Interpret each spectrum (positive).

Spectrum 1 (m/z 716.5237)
81.069  21 "C6H9+"
83.085  23 "C6H11+"
99.081  12 "C6H11O+"
109.103  23
111.116  29 "C8H15+"
123.115  42
125.132  19 "C9H17+"
127.113  13
137.135  15
220.215  14
237.224  15
265.252  22 "C18H33O+"
282.227  13
308.295  20 "C20H38NO+"
311.259  23 "C19H35O3+"
575.504  100 "C37H67O4+"
576.512  61 "C33H71NO4P+"
716.520  51 "C39H75NO8P+ (precursor)"
Best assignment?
Level 3: PE 34:2 | C39H74NO8P | [M+H]+. Only the total of carbons and double bonds is known. RT 26.3 min.

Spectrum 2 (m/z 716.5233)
83.086  6 "C6H11+"
95.086  20 "C7H11+"
97.099  9
109.100  13
121.101  8 "C9H13+"
135.116  8 "C10H15+"
163.148  6 "C12H19+"
184.082  7
237.220  11 "C16H29O+"
265.254  10
308.295  16 "C20H38NO+"
311.255  8
339.290  10 "C21H39O3+"
575.503  100 "C37H67O4+"
576.509  41
577.511  8
578.525  9
716.521  30 "C39H75NO8P+ (precursor)"
Best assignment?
Level 3: PE 34:2 | C39H74NO8P | [M+H]+. RT 26.3 min.

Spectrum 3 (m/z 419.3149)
57.070  15 "C4H9+"
69.070  25 "C5H9+"
71.085  31 "C5H11+"
72.091  12
85.102  31 "C6H13+"
89.059  11
95.084  16
97.105  11
127.145  12
137.059  12 "C8H9O2+"
149.023  100 "C8H5O3+"
151.076  63 "C9H11O2+"
152.080  18
167.031  14
169.069  9
201.129  11
201.165  10
235.122  11
What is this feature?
Composition C26H43O4+; not identified further. Class: Benzene and substituted derivatives. Estimated probability 1.00. RT 26.4 min.
Possible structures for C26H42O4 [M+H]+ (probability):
  Diisononyl phthalate, CC(C)CCCCCCOC(=O)c1ccccc1C(=O)OCCCCCCC(C)C 0.10
  bis(4,6-dimethylheptyl) benzene-1,2-dicarboxylate, CC(C)CC(C)CCCOC(=O)c1ccccc1C(=O)OCCCC(C)CC(C)C 0.06
  bis(4,5-dimethylheptyl) benzene-1,2-dicarboxylate, CCC(C)C(C)CCCOC(=O)c1ccccc1C(=O)OCCCC(C)C(C)CC 0.05
  other 0.79

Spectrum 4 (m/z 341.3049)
55.054  7 "C4H7+"
57.034  51 "C3H5O+"
57.070  100 "C4H9+"
69.071  19 "C5H9+"
71.085  62 "C5H11+"
81.070  25 "C6H9+"
83.086  22 "C6H11+"
85.066  13
85.101  38 "C6H13+"
95.087  15
97.101  7 "C7H13+"
109.100  13 "C8H13+"
123.117  11 "C9H15+"
137.132  11 "C10H17+"
173.152  8
267.268  13 "C18H35O+ loss of C3H6O2"
285.282  14
341.305  95 "C21H41O3+ (precursor)"
Identity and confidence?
Composition C21H41O3+; not identified further. Class: Glycerolipids. Estimated probability 1.00. RT 26.3 min.

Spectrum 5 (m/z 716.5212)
81.072  29
83.086  20 "C6H11+"
85.100  12 "C6H13+"
95.085  21 "C7H11+"
97.101  26 "C7H13+"
107.085  16 "C8H11+"
109.097  10
111.080  13 "C7H11O+"
111.114  11
121.099  19
135.117  31 "C10H15+"
184.073  11 "C5H15NO4P+"
237.221  19 "C16H29O+"
308.295  24 "C20H38NO+"
311.252  23
575.505  100 "C37H67O4+"
576.504  37
716.523  37 "C39H75NO8P+ (precursor)"
Which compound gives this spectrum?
Composition C39H75NO8P+; not identified further. Class: Glycerophospholipids. Estimated probability 1.00. RT 26.4 min.

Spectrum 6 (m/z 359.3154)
57.069  100 "C4H9+"
67.056  28
71.085  83 "C5H11+"
75.044  22 "C3H7O2+"
81.069  59 "C6H9+"
83.085  41 "C6H11+"
85.101  37 "C6H13+"
95.085  75 "C7H11+"
97.101  26 "C7H13+"
109.102  41 "C8H13+"
111.117  30 "C8H15+"
123.117  18 "C9H15+"
127.147  19
137.132  33 "C10H17+"
267.265  27
268.271  20
341.305  63 "C21H41O3+ loss of H2O"
342.309  20
What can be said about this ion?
[M+H]+ of C21H42O4. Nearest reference: MG 18:0; the fit is partial. Branching and the place of the chain on the backbone are not determined. Class: monoacylglycerol. RT 26.3 min.

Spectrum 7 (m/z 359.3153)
57.071  66 "C4H9+"
67.054  24 "C5H7+"
71.085  100 "C5H11+"
81.070  45 "C6H9+"
83.085  38 "C6H11+"
85.100  46 "C6H13+"
88.022  27
95.085  67 "C7H11+"
97.099  23
109.102  24
111.117  29 "C8H15+"
116.052  20
123.116  30 "C9H15+"
127.146  24
137.132  32 "C10H17+"
267.268  45 "C18H35O+ loss of C3H8O3"
341.306  76 "C21H41O3+ loss of H2O"
342.314  23
Best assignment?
C21H42O4, [M+H]+: MG 18:0 or an isomer (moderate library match). Branching and the place of the chain on the backbone are not determined. Belongs to monoacylglycerol. RT 26.3 min.

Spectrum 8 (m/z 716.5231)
55.053  8 "C4H7+"
57.069  12 "C4H9+"
69.070  12 "C5H9+"
81.069  25 "C6H9+"
85.066  7 "C5H9O+"
95.086  18 "C7H11+"
97.101  12 "C7H13+"
109.100  16
121.103  15
125.134  8
135.116  17 "C10H15+"
184.069  9
247.242  7 "C18H31+"
308.295  12 "C20H38NO+"
575.504  100 "C37H67O4+"
576.504  72
577.503  9
716.523  32 "C39H75NO8P+ (precursor)"
What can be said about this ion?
Composition C39H75NO8P+; not identified further. Class: Glycerophospholipids. Estimated probability 0.99. RT 26.4 min.

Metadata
Instrument: Bruker Daltonics maXis series
This injection: run type: pooled QC; method: concentrated injection, positive mode
Dataset: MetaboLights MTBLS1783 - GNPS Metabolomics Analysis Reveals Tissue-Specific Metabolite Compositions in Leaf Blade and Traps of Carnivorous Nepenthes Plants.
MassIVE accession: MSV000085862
